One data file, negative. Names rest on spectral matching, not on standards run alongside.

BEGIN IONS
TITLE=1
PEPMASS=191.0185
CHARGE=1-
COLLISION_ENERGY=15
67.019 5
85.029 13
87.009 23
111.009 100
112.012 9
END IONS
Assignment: Neutral formula C6H8O7 ([M-H]-); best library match Citric acid, SMILES C(=O)(O)CC(O)(CC(=O)O)C(=O)O. Elutes at 0.9 min.
Annotated peaks: 67.019 C4H3O-; 85.029 C4H5O2-; 87.009 C3H3O3-; 111.009 C5H3O3-

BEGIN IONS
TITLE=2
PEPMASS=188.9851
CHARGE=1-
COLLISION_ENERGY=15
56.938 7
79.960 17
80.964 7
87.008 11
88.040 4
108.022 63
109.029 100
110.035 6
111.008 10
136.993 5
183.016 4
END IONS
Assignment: Ion C6H5O5S-, likely [M-H]- of C6H6O5S; structure open. Confidence 0.80. Elutes at 1.4 min.
Annotated peaks: 87.008 C3H3O3-; 109.029 C6H5O2-; 111.008 C5H3O3-
Ranked candidates for C6H6O5S [M-H]-: Quinol sulfate, O=S(=O)(O)Oc1ccc(O)cc1: 9%; O=S1(=O)OC2C(O)C3=CC1C2O3: 7%; Dobesilic acid, O=S(=O)(O)c1cc(O)ccc1O: 4%; 2,3-dihydroxybenzenesulfonic acid, O=S(=O)(O)c1cccc(O)c1O: 4%; not listed: 76%

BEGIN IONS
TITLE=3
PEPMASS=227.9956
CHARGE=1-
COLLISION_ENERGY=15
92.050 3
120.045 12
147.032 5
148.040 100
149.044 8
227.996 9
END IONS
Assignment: Ion C8H6NO5S-, likely [M-H]- of C8H7NO5S; structure open. Confidence 0.99. Elutes at 1.8 min.
Annotated peaks: 120.045 C7H6NO-; 148.040 C8H6NO2-; 227.996 precursor
Ranked candidates for C8H7NO5S [M-H]-: (2-oxo-1,3-dihydroindol-5-yl) hydrogen sulfate, O=C1Cc2cc(OS(=O)(=O)O)ccc2N1: 22%; (5-hydroxy-1H-indol-6-yl) hydrogen sulfate, O=S(=O)(O)Oc1cc2[nH]ccc2cc1O: 7%; O=C1Cc2ccc(OS(=O)(=O)O)cc2N1 (in silico): 4%; not listed: 67%

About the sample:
Instrument: Waters SYNAPT G2-S
